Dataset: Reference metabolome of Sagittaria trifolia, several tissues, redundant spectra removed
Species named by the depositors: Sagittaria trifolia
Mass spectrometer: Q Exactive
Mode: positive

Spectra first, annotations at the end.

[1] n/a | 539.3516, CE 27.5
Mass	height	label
409.288	100	C23H41N2O2S+
149.074	62	C5H13N2OS+
521.341	48	C29H49N2O4S+
102.038	33	C4H8NS+
72.045	26	C3H6NO+
332.258	23	C21H34NO2+
78.038	20	C2H8NS+
132.048	18	C5H10NOS+
93.070	16	C7H9+
79.055	15	C6H7+
61.012	15	C2H5S+
131.064	15	C5H11N2S+
81.071	14	C6H9+
67.055	12	C5H7+
95.086	10	C7H11+
114.038	10	C5H8NS+
142.086	9	C7H12NO2+
261.126	9	C11H21N2O3S+
107.086	9	C8H11+
121.102	8	C9H13+
315.232	7	C21H31O2+
55.055	7	C4H7+
105.070	6	C8H9+
55.019	6	C3H3O+
120.048	5	C4H10NOS+
314.247	5
91.055	5	C7H7+
119.086	5	C9H11+
109.102	4	C8H13+
135.117	4	C10H15+
69.071	4	C5H9+
89.060	4
131.086	4
145.101	4
133.101	4
159.117	3
[2] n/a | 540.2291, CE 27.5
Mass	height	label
135.081	100	C9H11O+
163.075	90	C10H11O2+
181.086	60	C10H13O3+
199.097	41	C10H15O4+
107.086	39	C8H11+
85.029	16	C4H5O2+
91.055	8	C7H7+
145.050	8	C6H9O4+
97.029	7	C5H5O2+
79.055	6	C6H7+
117.070	6	C9H9+
125.096	5	C8H13O+
105.070	4
127.039	4
69.034	4
115.055	4
153.091	3
[3] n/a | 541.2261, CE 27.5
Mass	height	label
541.225	100	C24H38NaO12+ precursor
409.183	2	C19H30NaO8+
335.096	1	C11H20NaO10+
417.133	1
229.120	1	C13H18NaO2+
317.085	1	C11H18NaO9+
247.131	1	C13H20NaO3+
[4] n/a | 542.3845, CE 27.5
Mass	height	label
105.070	100	C8H9+
524.373	62	C33H50NO4+
222.149	44	C13H20NO2+
145.101	41	C11H13+
506.363	39	C33H48NO3+
136.076	37	C8H10NO+
147.117	36	C11H15+
119.086	35	C9H11+
285.221	31	C20H29O+
131.086	28	C10H11+
95.086	28	C7H11+
69.071	28	C5H9+
81.071	25	C6H9+
109.102	22	C8H13+
257.227	21	C19H29+
133.101	19	C10H13+
173.132	17	C13H17+
159.117	17	C12H15+
107.086	15	C8H11+
161.133	15	C12H17+
67.055	14	C5H7+
93.071	13	C7H9+
187.148	13	C14H19+
55.055	13	C4H7+
79.055	13	C6H7+
201.164	12	C15H21+
121.101	12	C9H13+
83.086	10	C6H11+
91.055	10	C7H7+
204.138	9	C13H18NO+
124.076	8	C7H10NO+
140.070	7	C7H10NO2+
97.102	7	C7H13+
57.071	6	C4H9+
175.148	6	C13H19+
111.117	6	C8H15+
[5] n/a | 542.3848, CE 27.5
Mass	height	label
105.070	100	C8H9+
89.060	84
222.149	80	C13H20NO2+
524.373	61	C33H50NO4+
133.086	45
145.101	38	C11H13+
285.221	34	C20H29O+
95.086	34	C7H11+
147.117	33	C11H15+
69.071	31	C5H9+
81.071	30	C6H9+
119.086	30	C9H11+
136.076	28	C8H10NO+
133.101	26	C10H13+
131.086	24	C10H11+
124.076	22	C7H10NO+
257.226	21	C19H29+
57.071	21	C4H9+
173.133	20	C13H17+
177.112	19
107.086	19	C8H11+
506.362	19	C33H48NO3+
109.102	18	C8H13+
83.086	18	C6H11+
67.055	18	C5H7+
240.159	18	C13H22NO3+
71.086	17	C5H11+
161.133	16	C12H17+
371.226	16
187.148	15	C14H19+
159.117	14	C12H15+
79.055	13	C6H7+
204.139	11	C13H18NO+
91.055	10	C7H7+
55.055	10	C4H7+
121.102	10	C9H13+
[6] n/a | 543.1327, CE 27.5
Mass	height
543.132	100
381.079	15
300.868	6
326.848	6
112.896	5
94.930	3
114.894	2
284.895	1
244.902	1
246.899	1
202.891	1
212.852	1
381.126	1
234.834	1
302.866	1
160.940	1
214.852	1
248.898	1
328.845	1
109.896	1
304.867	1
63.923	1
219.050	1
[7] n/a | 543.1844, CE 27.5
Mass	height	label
161.060	100	C10H9O2+
105.070	79	C8H9+
133.065	74	C9H9O+
215.068	71	C11H12NaO3+
193.086	48	C11H13O3+
191.070	22	C11H11O3+
291.084	19	C13H16NaO6+
483.163	17	C24H28NaO9+
115.054	16	C9H7+
176.045	14	C8H9NaO3+•
103.055	13	C8H7+
184.050	10	C10H9NaO2+•
149.060	10	C9H9O2+
543.183	9	C26H32NaO11+ precursor
177.055	9	C10H9O3+
131.049	8	C9H7O+
231.063	8	C11H12NaO4+
79.055	8	C6H7+
209.081	7	C11H13O4+
143.060	6
118.042	6
185.057	5	C10H10NaO2+
163.075	5	C10H11O2+
121.065	5	C8H9O+
91.055	4	C7H7+
290.075	3
[8] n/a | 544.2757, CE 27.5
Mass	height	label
347.185	100	C20H27O5+
301.180	58	C19H25O3+
197.132	29	C15H17+
283.169	19	C19H23O2+
255.175	15	C18H23O+
255.138	13	C17H19O2+
243.138	8	C16H19O2+
143.086	8	C11H11+
155.085	7	C12H11+
209.133	7	C16H17+
237.164	5	C18H21+
227.143	5	C16H19O+
169.101	5	C13H13+
131.086	5	C10H11+
319.190	5	C19H27O4+
157.101	5	C12H13+
85.029	4	C4H5O2+
199.148	4	C15H19+
183.117	4	C14H15+
245.153	4
329.174	4
159.117	3
171.117	3
[9] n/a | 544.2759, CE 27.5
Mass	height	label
347.185	100	C20H27O5+
329.175	30
301.180	25	C19H25O3+
119.086	17	C9H11+
283.169	17	C19H23O2+
255.175	14	C18H23O+
273.185	11	C18H25O2+
145.101	11	C11H13+
93.070	11	C7H9+
105.070	10	C8H9+
311.164	9
81.071	9	C6H9+
257.190	9	C18H25O+
209.133	8	C16H17+
365.197	7	C20H29O6+
239.179	6
157.102	6	C12H13+
133.101	6	C10H13+
107.086	5	C8H11+
211.148	5	C16H19+
109.065	5	C7H9O+
237.164	5	C18H21+
159.117	4	C12H15+
121.101	4	C9H13+
197.133	4	C15H17+
227.143	4	C16H19O+
95.086	4
121.065	4
95.050	4
79.055	4
131.086	4
147.117	4
255.138	4
119.049	4
125.060	3
171.117	3
[10] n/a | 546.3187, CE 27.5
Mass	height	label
405.300	100	C25H41O4+
179.143	20	C12H19O+
123.081	15	C8H11O+
331.263	14	C22H35O2+
81.071	13	C6H9+
95.086	9	C7H11+
105.070	9	C8H9+
119.086	8	C9H11+
107.086	8	C8H11+
109.065	7	C7H9O+
69.071	7	C5H9+
135.081	7	C9H11O+
175.148	7	C13H19+
93.070	6	C7H9+
289.216	6	C19H29O2+
349.274	6	C22H37O3+
133.101	5	C10H13+
387.289	5	C25H39O3+
503.276	5	C25H44O8P+
67.055	5	C5H7+
147.117	5	C11H15+
71.086	5	C5H11+
121.102	5	C9H13+
79.055	5	C6H7+
91.055	4	C7H7+
55.055	4	C4H7+
57.034	4	C3H5O+
109.102	4
83.086	4
177.128	4
97.065	3
145.101	3
546.315	3	C27H49NO8P+ precursor
205.159	3
[11] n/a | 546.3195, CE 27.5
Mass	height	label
405.300	100	C25H41O4+
179.143	18	C12H19O+
81.071	16	C6H9+
123.081	15	C8H11O+
95.086	14	C7H11+
331.264	11	C22H35O2+
261.221	11	C18H29O+
67.055	10	C5H7+
93.071	10	C7H9+
119.086	9	C9H11+
107.086	9	C8H11+
105.070	8	C8H9+
147.117	8	C11H15+
69.071	8	C5H9+
133.101	8	C10H13+
289.216	8	C19H29O2+
79.055	7	C6H7+
121.102	7	C9H13+
109.102	7	C8H13+
109.065	7	C7H9O+
135.081	7	C9H11O+
387.290	6	C25H39O3+
91.055	6	C7H7+
175.148	6	C13H19+
349.273	6
55.055	5	C4H7+
503.278	5	C25H44O8P+
145.101	5	C11H13+
98.985	4	H4O4P+
353.268	4
135.117	4
406.304	4
71.086	4
57.034	4
149.133	4
97.065	3
[12] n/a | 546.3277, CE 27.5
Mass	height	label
349.237	100	C21H33O4+
275.201	35	C18H27O2+
367.248	29	C21H35O5+
81.071	15	C6H9+
93.071	12	C7H9+
105.070	10	C8H9+
131.085	9	C10H11+
119.086	9	C9H11+
67.055	8	C5H7+
133.101	8	C10H13+
91.055	8	C7H7+
95.086	7	C7H11+
147.117	7	C11H15+
79.055	7	C6H7+
145.101	7	C11H13+
69.071	6	C5H9+
109.065	6	C7H9O+
107.086	6	C8H11+
121.065	6	C8H9O+
257.189	5
55.055	5	C4H7+
121.101	5	C9H13+
135.117	5	C10H15+
159.117	4	C12H15+
109.102	4	C8H13+
163.112	4	C11H15O+
293.212	4	C18H29O3+
405.300	4
83.050	4
135.081	4
107.050	4
117.070	3
95.050	3
[13] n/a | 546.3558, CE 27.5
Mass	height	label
104.107	100	C5H14NO+
184.073	97	C5H15NO4P+
86.097	49	C5H12N+
546.356	30	C28H53NO7P+ precursor
125.000	29	C2H6O4P+
60.082	18	C3H10N+
528.345	8	C28H51NO6P+
71.074	7
98.985	5	H4O4P+
[14] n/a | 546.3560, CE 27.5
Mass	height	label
184.073	100	C5H15NO4P+
86.097	29	C5H12N+
125.000	23	C2H6O4P+
60.082	6	C3H10N+
104.107	4
71.074	3
98.985	3
[15] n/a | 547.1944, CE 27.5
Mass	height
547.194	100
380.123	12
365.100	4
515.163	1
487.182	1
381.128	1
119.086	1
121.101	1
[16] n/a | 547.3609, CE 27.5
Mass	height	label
547.361	100	C30H52NaO7+ precursor
67.055	5	C5H7+
81.071	3	C6H9+
375.251	3	C21H36NaO4+
109.102	3	C8H13+
195.099	2	C9H16NaO3+
95.086	2	C7H11+
251.126	2	C12H20NaO4+
319.225	2	C18H32NaO3+
93.070	1	C7H9+
69.071	1	C5H9+
91.055	1	C7H7+
105.070	1	C8H9+
119.086	1	C9H11+
55.055	1	C4H7+
79.055	1	C6H7+
173.118	1	C9H17O3+
57.034	1	C3H5O+
107.086	1	C8H11+
71.086	1	C5H11+
121.102	1	C9H13+
229.144	1	C12H21O4+
335.259	1	C21H35O3+
[17] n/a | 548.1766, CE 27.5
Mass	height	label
254.081	100	C15H12NO3+
548.176	26	C26H30NO12+ precursor
416.134	9	C21H22NO8+
[18] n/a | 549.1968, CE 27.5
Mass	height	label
137.060	100	C8H9O2+
549.197	41	C27H33O12+ precursor
191.070	18	C11H11O3+
181.050	16	C9H9O4+
151.039	15	C8H7O3+
357.133	13	C20H21O6+
167.070	11	C9H11O3+
387.144	9	C21H23O7+
122.036	6
173.060	5	C11H9O2+
163.075	5	C10H11O2+
103.055	5	C8H7+
131.049	4	C9H7O+
235.096	4
143.049	4
85.029	3

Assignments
1 (539.3516): Ion C29H51N2O5S+, likely [M+H]+ of C29H50N2O5S; structure open. Class: Fatty Acyls. Confidence 0.99.
2 (540.2291): Ion C22H38NO14+, likely [M+NH4]+ of C22H34O14; structure open. Class: Prenol lipids. Confidence 1.00.
3 (541.2261): Ion C24H38NaO12+, likely [M+Na]+ of C24H38O12; structure open.
4 (542.3845): The ion is C33H52NO5+.
5 (542.3848): The ion is C33H52NO5+. Confidence 1.00.
6 (543.1327): No confident match or formula.
7 (543.1844): Ion C26H32NaO11+, likely [M+Na]+ of C26H32O11; structure open.
Possible structures for C26H32O11 [M+Na]+ (probability): COc1cc(C(O)C(COC(C)=O)Oc2c(OC)cc(C=CCOC(C)=O)cc2OC)cc(OC)c1O (in silico), p=0.13 | not listed, p=0.87
8 (544.2757): Ion C26H42NO11+, likely [M+NH4]+ of C26H38O11; structure open.
9 (544.2759): Ion C26H42NO11+, likely [M+NH4]+ of C26H38O11; structure open.
10 (546.3187): The ion is C27H49NO8P+. Class: Glycerophospholipids. Confidence 0.96.
11 (546.3195): The ion is C27H49NO8P+. Confidence 0.96.
12 (546.3277): Ion C27H48NO10+, likely [M+NH4]+ of C27H44O10; structure open. Class: Fatty Acyls. Confidence 0.99.
13 (546.3558): LPC 20:3, C28H52NO7P, [M+H]+; lysophosphatidylcholine by its class-specific fragments.
14 (546.3560): Level 3: LPC 20:3 | C28H52NO7P | [M+H]+.
15 (547.1944): Not annotated.
16 (547.3609): Ion C30H52NaO7+, likely [M+Na]+ of C30H52O7; structure open. Confidence 0.94.
17 (548.1766): Ion formula probably C26H30NO12+. Confidence 0.68.
18 (549.1968): The ion is C27H33O12+.
